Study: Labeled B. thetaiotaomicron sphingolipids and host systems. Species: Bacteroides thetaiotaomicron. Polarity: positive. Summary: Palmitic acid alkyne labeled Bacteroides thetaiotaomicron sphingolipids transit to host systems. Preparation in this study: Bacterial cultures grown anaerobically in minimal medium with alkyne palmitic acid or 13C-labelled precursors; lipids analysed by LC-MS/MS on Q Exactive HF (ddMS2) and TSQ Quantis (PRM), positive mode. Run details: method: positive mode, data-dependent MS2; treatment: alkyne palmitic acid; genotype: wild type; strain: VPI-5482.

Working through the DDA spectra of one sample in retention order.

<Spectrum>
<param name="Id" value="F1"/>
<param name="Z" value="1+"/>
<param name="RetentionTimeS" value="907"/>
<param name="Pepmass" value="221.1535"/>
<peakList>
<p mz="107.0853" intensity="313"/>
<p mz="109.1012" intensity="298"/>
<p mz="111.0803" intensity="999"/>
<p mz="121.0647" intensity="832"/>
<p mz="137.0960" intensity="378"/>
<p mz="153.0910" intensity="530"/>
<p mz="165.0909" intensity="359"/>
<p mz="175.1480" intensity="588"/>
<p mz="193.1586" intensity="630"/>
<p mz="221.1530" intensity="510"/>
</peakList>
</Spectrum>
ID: Ion formula C14H21O2+; adduct and structure open. Estimated probability 1.00.
Peak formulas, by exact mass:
- 221.1530 = C14H21O2+ (precursor)
- 193.1586 = C13H21O+ (loss of CO)
- 175.1480 = C13H19+ (loss of CH2O2)
- 165.0909 = C10H13O2+ (loss of C4H8)
- 153.0910 = C9H13O2+ (loss of C5H8)
- 137.0960 = C9H13O+ (loss of C5H8O)
- 121.0647 = C8H9O+
- 111.0803 = C7H11O+
- 109.1012 = C8H13+
- 107.0853 = C8H11+

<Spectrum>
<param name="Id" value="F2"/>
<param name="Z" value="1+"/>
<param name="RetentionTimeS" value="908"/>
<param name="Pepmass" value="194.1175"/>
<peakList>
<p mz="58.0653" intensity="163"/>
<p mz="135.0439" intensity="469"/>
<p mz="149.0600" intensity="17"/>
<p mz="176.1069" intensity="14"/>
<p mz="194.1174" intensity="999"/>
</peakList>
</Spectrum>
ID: Ion formula probably C11H16NO2+. Estimated probability 0.66.
Candidates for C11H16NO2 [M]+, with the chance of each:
- (3-carboxyphenyl)methyl-trimethylazanium, C[N+](C)(C)Cc1cccc(C(=O)O)c1, p=0.28
- (4-carboxyphenyl)methyl-trimethylazanium, C[N+](C)(C)Cc1ccc(C(=O)O)cc1, p=0.05
- other, p=0.67
Peak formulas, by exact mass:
- 194.1174 = C11H16NO2+ (precursor)
- 135.0439 = C8H7O2+ (loss of C3H9N)
- 58.0653 = C3H8N+

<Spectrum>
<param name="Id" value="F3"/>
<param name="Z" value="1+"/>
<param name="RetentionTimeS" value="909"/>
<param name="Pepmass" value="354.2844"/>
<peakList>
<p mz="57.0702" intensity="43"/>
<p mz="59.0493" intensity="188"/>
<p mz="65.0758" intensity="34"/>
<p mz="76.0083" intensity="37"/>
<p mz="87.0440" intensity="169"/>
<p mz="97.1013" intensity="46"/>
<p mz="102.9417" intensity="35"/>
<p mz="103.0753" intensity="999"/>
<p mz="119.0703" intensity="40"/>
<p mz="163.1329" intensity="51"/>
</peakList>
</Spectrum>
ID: Likely formula C17H36O6 ([M+NH4]+, ion C17H40NO6+). Likely class: Organooxygen compounds. Estimated probability 0.92.
Candidates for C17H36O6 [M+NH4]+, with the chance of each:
- CCCCOCCOCCOCOCCOCCOCCCC, p=0.24
- other, p=0.76
Peak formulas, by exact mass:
- 163.1329 = C8H19O3+
- 103.0753 = C5H11O2+
- 97.1013 = C7H13+
- 87.0440 = C4H7O2+
- 59.0493 = C3H7O+
- 57.0702 = C4H9+

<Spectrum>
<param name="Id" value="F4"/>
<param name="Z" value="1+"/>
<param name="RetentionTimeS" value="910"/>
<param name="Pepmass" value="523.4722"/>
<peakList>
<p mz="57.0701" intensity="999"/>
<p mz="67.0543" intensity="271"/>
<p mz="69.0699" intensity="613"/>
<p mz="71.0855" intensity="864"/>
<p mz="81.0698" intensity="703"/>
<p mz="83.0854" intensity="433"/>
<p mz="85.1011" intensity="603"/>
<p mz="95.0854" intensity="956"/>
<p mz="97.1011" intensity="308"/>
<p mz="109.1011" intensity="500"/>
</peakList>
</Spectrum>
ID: Ion formula C33H63O4+; adduct and structure open. Likely class: Glycerolipids. Estimated probability 1.00.
Peak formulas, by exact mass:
- 109.1011 = C8H13+
- 97.1011 = C7H13+
- 95.0854 = C7H11+
- 85.1011 = C6H13+
- 83.0854 = C6H11+
- 81.0698 = C6H9+
- 71.0855 = C5H11+
- 69.0699 = C5H9+
- 67.0543 = C5H7+
- 57.0701 = C4H9+

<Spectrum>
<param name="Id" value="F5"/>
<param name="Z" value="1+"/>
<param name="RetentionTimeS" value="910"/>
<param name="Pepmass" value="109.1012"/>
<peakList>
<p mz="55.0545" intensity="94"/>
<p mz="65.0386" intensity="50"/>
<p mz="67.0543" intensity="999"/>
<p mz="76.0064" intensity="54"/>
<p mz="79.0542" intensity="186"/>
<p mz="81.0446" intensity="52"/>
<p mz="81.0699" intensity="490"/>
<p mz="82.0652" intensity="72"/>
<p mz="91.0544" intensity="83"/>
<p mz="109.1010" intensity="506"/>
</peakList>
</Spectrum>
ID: Ion formula C8H13+; adduct and structure open. Estimated probability 1.00.
Peak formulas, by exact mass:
- 109.1010 = C8H13+ (precursor)
- 81.0699 = C6H9+ (loss of C2H4)
- 79.0542 = C6H7+ (loss of C2H6)
- 67.0543 = C5H7+ (loss of C3H6)
- 65.0386 = C5H5+ (loss of C3H8)
- 55.0545 = C4H7+ (loss of C4H6)

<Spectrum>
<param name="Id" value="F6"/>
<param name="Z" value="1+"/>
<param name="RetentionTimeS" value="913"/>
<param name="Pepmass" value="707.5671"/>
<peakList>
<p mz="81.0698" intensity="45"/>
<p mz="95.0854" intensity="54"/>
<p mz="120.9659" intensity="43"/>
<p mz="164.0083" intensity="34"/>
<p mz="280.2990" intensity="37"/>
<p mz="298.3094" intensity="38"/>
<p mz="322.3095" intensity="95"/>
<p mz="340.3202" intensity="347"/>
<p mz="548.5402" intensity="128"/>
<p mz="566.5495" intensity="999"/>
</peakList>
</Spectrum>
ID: Likely formula C38H79N2O7P ([M+H]+, ion C38H80N2O7P+). Likely class: Organic phosphoric acids and derivatives. Estimated probability 0.95.
Peak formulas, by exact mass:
- 566.5495 = C36H72NO3+
- 548.5402 = C36H70NO2+
- 340.3202 = C21H42NO2+
- 322.3095 = C21H40NO+
- 95.0854 = C7H11+
- 81.0698 = C6H9+

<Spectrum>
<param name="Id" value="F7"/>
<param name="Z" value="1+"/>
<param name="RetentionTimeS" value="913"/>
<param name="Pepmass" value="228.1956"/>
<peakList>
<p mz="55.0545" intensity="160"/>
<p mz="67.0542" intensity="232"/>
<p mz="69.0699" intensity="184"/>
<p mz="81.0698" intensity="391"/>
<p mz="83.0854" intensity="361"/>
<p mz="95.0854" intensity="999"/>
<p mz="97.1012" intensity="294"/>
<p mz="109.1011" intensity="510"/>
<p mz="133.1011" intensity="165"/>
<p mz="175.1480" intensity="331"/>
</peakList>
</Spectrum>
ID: Ion formula C13H26NO2+; adduct and structure open. Estimated probability 1.00.
Peak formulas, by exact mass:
- 175.1480 = C13H19+ (loss of 2 H2O + NH3)
- 133.1011 = C10H13+ (loss of C3H13NO2)
- 109.1011 = C8H13+
- 97.1012 = C7H13+
- 95.0854 = C7H11+
- 83.0854 = C6H11+
- 81.0698 = C6H9+
- 69.0699 = C5H9+
- 67.0542 = C5H7+
- 55.0545 = C4H7+

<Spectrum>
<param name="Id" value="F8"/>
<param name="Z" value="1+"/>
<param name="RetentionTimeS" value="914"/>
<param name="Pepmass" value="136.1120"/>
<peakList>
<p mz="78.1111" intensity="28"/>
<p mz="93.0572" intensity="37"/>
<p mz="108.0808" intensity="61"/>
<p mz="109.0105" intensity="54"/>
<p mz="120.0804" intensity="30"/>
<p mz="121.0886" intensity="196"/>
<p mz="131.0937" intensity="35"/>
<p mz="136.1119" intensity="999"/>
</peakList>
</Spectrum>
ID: Ion formula C9H14N+; adduct and structure open. Estimated probability 1.00.
Peak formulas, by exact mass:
- 136.1119 = C9H14N+ (precursor)
- 121.0886 = C8H11N+•
- 120.0804 = C8H10N+ (loss of CH4)
- 108.0808 = C7H10N+ (loss of C2H4)
- 93.0572 = C6H7N+•

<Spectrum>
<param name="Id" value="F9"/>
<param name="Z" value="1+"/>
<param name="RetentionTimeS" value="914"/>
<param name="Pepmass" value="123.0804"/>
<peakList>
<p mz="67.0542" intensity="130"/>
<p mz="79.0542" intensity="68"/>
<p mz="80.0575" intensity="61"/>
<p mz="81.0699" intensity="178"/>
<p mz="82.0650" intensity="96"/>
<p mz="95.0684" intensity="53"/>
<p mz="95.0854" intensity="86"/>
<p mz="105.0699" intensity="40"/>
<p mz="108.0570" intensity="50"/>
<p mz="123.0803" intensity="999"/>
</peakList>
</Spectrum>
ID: Likely formula C8H10O ([M+H]+, ion C8H11O+). Estimated probability 0.98.
Candidates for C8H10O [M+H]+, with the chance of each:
- 1-Phenylethanol, CC(O)c1ccccc1, p=0.09
- 4-Ethylphenol, CCc1ccc(O)cc1, p=0.05
- 2,6-Xylenol, Cc1cccc(C)c1O, p=0.04
- 3,4-Xylenol, Cc1ccc(O)cc1C, p=0.04
- 2,3-dimethylphenol, Cc1cccc(O)c1C, p=0.04
- other, p=0.74
Peak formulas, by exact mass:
- 123.0803 = C8H11O+ (precursor)
- 108.0570 = C7H8O+•
- 105.0699 = C8H9+ (loss of H2O)
- 95.0854 = C7H11+ (loss of CO)
- 81.0699 = C6H9+ (loss of C2H2O)
- 79.0542 = C6H7+ (loss of C2H4O)
- 67.0542 = C5H7+ (loss of C3H4O)

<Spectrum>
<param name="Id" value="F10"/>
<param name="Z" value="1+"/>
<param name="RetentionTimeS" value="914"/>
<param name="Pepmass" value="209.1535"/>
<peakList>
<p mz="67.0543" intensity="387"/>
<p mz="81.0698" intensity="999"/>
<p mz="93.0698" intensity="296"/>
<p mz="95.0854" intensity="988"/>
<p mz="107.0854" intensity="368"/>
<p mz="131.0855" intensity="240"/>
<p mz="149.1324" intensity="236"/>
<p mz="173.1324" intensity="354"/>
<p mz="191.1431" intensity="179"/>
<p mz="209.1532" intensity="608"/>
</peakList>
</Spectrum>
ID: Ion formula C13H21O2+; adduct and structure open. Estimated probability 1.00.
Peak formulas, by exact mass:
- 209.1532 = C13H21O2+ (precursor)
- 191.1431 = C13H19O+ (loss of H2O)
- 173.1324 = C13H17+ (loss of 2 H2O)
- 149.1324 = C11H17+ (loss of C2H4O2)
- 131.0855 = C10H11+ (loss of C3H10O2)
- 107.0854 = C8H11+
- 95.0854 = C7H11+
- 93.0698 = C7H9+
- 81.0698 = C6H9+
- 67.0543 = C5H7+

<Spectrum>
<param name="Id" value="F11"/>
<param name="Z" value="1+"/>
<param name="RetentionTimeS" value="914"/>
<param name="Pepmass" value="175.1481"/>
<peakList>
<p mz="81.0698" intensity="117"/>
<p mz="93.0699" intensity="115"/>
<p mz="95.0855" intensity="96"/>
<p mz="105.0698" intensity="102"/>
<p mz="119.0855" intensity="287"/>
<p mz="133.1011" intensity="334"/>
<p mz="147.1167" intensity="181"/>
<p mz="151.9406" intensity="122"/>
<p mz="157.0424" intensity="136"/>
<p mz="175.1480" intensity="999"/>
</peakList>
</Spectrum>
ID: Ion formula C13H19+; adduct and structure open. Estimated probability 1.00.
Peak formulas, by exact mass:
- 175.1480 = C13H19+ (precursor)
- 147.1167 = C11H15+ (loss of C2H4)
- 133.1011 = C10H13+ (loss of C3H6)
- 119.0855 = C9H11+ (loss of C4H8)
- 105.0698 = C8H9+ (loss of C5H10)
- 95.0855 = C7H11+ (loss of C6H8)
- 93.0699 = C7H9+ (loss of C6H10)
- 81.0698 = C6H9+ (loss of C7H10)

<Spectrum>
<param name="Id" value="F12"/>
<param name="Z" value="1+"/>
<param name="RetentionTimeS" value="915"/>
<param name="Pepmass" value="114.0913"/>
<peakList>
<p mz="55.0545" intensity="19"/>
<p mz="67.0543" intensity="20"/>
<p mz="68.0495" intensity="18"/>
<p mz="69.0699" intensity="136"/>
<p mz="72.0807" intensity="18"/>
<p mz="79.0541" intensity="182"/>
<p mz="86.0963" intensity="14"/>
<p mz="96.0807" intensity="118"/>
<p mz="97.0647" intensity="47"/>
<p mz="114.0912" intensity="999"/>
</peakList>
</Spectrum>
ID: Ion formula C6H12NO+; adduct and structure open. Estimated probability 1.00.
Peak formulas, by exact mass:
- 114.0912 = C6H12NO+ (precursor)
- 97.0647 = C6H9O+ (loss of NH3)
- 96.0807 = C6H10N+ (loss of H2O)
- 86.0963 = C5H12N+ (loss of CO)
- 79.0541 = C6H7+ (loss of H2O + NH3)
- 72.0807 = C4H10N+ (loss of C2H2O)
- 69.0699 = C5H9+ (loss of CH3NO)
- 68.0495 = C4H6N+ (loss of C2H6O)
- 67.0543 = C5H7+ (loss of CH5NO)
- 55.0545 = C4H7+ (loss of C2H5NO)

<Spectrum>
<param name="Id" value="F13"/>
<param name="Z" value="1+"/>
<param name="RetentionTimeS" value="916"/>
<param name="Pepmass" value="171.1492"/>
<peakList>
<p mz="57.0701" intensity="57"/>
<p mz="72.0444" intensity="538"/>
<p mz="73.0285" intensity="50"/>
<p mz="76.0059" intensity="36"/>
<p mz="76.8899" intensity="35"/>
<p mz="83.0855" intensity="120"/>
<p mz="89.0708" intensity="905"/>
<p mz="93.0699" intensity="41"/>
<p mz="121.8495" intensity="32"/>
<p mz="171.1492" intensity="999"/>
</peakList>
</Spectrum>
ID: Likely formula C9H18N2O ([M+H]+, ion C9H19N2O+). Estimated probability 0.97.
Candidates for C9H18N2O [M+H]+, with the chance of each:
- 3-Cyclohexyl-1,1-dimethylurea, CN(C)C(=O)NC1CCCCC1, p=0.36
- other, p=0.64
Peak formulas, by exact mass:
- 171.1492 = C9H19N2O+ (precursor)
- 93.0699 = C7H9+ (loss of C2H10N2O)
- 89.0708 = C3H9N2O+ (loss of C6H10)
- 83.0855 = C6H11+ (loss of C3H8N2O)
- 72.0444 = C3H6NO+ (loss of C6H13N)
- 57.0701 = C4H9+

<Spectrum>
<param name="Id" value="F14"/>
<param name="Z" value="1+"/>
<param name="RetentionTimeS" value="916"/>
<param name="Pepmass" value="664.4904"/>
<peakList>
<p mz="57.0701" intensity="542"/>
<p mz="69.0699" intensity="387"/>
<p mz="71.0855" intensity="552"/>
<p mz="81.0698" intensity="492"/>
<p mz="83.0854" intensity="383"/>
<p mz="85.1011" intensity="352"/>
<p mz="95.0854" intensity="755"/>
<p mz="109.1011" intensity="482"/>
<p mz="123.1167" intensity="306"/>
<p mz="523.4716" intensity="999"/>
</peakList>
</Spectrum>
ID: PE 30:0, C35H70NO8P, [M+H]+; phosphatidylethanolamine by its class-specific fragments.
Peak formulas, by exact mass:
- 523.4716 = C33H63O4+
- 123.1167 = C9H15+
- 109.1011 = C8H13+
- 95.0854 = C7H11+
- 85.1011 = C6H13+
- 83.0854 = C6H11+
- 81.0698 = C6H9+
- 71.0855 = C5H11+
- 69.0699 = C5H9+
- 57.0701 = C4H9+

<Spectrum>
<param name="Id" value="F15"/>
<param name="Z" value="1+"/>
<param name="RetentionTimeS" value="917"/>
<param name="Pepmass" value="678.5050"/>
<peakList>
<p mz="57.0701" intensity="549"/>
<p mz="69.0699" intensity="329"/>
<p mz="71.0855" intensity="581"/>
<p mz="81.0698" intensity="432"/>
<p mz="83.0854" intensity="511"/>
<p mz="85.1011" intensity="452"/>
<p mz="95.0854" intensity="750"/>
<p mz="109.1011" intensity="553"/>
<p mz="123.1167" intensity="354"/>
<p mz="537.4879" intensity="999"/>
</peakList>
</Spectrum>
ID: PE 31:0, C36H72NO8P, [M+H]+; phosphatidylethanolamine by its class-specific fragments.
Peak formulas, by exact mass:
- 537.4879 = C34H65O4+
- 123.1167 = C9H15+
- 109.1011 = C8H13+
- 95.0854 = C7H11+
- 85.1011 = C6H13+
- 83.0854 = C6H11+
- 81.0698 = C6H9+
- 71.0855 = C5H11+
- 69.0699 = C5H9+
- 57.0701 = C4H9+

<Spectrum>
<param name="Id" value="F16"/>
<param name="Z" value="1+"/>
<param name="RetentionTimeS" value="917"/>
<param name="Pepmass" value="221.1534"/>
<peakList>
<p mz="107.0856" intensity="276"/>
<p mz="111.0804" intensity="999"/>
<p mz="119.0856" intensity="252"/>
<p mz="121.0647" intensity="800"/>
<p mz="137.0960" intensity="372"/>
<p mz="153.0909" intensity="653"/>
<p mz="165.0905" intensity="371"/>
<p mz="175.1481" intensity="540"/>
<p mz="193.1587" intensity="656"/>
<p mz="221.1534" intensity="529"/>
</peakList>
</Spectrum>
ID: Ion formula C14H21O2+; adduct and structure open. Estimated probability 1.00.
Peak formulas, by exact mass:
- 221.1534 = C14H21O2+ (precursor)
- 193.1587 = C13H21O+ (loss of CO)
- 175.1481 = C13H19+ (loss of CH2O2)
- 165.0905 = C10H13O2+ (loss of C4H8)
- 153.0909 = C9H13O2+ (loss of C5H8)
- 137.0960 = C9H13O+ (loss of C5H8O)
- 121.0647 = C8H9O+
- 119.0856 = C9H11+
- 111.0804 = C7H11O+
- 107.0856 = C8H11+

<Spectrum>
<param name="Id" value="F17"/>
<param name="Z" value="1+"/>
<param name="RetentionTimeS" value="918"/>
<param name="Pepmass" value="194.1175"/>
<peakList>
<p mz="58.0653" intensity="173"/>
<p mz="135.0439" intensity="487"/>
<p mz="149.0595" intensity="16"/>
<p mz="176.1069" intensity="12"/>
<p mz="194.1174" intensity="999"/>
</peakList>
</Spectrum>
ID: Ion formula probably C11H16NO2+. Likely class: Benzene and substituted derivatives. Estimated probability 0.82.
Candidates, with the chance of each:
- 1,3-Benzodioxolylbutanamine, CCC(N)Cc1ccc2c(c1)OCO2 as [M+H]+, p=0.32
- (3-carboxyphenyl)methyl-trimethylazanium, C[N+](C)(C)Cc1cccc(C(=O)O)c1 as [M]+, p=0.06
- other, p=0.62
Peak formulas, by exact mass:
- 194.1174 = C11H16NO2+ (precursor)
- 135.0439 = C8H7O2+ (loss of C3H9N)
- 58.0653 = C3H8N+

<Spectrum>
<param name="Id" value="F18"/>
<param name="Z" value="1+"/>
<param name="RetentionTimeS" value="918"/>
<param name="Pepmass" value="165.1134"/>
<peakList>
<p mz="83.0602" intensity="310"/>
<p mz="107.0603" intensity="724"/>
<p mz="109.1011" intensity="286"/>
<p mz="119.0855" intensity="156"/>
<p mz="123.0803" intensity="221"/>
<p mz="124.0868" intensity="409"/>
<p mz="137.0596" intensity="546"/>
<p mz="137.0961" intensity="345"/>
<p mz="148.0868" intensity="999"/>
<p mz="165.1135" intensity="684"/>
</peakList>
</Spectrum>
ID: Ion formula C8H13N4+; adduct and structure open. Estimated probability 1.00.
Peak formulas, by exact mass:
- 165.1135 = C8H13N4+ (precursor)
- 148.0868 = C8H10N3+ (loss of NH3)
- 124.0868 = C6H10N3+ (loss of C2H3N)
- 107.0603 = C6H7N2+ (loss of C2H6N2)
- 83.0602 = C4H7N2+ (loss of C4H6N2)

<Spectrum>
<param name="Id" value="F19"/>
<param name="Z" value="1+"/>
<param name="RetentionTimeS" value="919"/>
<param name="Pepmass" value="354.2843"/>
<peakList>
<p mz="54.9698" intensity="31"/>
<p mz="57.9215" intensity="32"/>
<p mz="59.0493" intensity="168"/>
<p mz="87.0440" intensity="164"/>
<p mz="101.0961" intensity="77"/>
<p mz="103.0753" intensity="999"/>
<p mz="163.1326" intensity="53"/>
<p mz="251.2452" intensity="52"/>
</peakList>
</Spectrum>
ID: Likely formula C17H36O6 ([M+NH4]+, ion C17H40NO6+). Likely class: Organooxygen compounds. Estimated probability 0.93.
Candidates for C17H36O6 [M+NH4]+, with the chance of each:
- CCCCOCCOCCOCOCCOCCOCCCC, p=0.24
- other, p=0.76
Peak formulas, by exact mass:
- 163.1326 = C8H19O3+
- 103.0753 = C5H11O2+
- 101.0961 = C6H13O+
- 87.0440 = C4H7O2+
- 59.0493 = C3H7O+

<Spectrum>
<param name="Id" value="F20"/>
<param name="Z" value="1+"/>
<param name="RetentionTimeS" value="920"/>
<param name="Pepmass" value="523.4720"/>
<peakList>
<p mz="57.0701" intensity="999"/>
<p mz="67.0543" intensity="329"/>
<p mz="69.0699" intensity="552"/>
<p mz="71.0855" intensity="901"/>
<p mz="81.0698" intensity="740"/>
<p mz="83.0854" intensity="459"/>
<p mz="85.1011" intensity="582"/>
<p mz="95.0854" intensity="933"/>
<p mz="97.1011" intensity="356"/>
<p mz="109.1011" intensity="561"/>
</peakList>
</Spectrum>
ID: Ion formula C33H63O4+; adduct and structure open. Likely class: Glycerolipids. Estimated probability 1.00. Possibly an in-source product of F14.
Peak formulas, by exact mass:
- 109.1011 = C8H13+
- 97.1011 = C7H13+
- 95.0854 = C7H11+
- 85.1011 = C6H13+
- 83.0854 = C6H11+
- 81.0698 = C6H9+
- 71.0855 = C5H11+
- 69.0699 = C5H9+
- 67.0543 = C5H7+
- 57.0701 = C4H9+
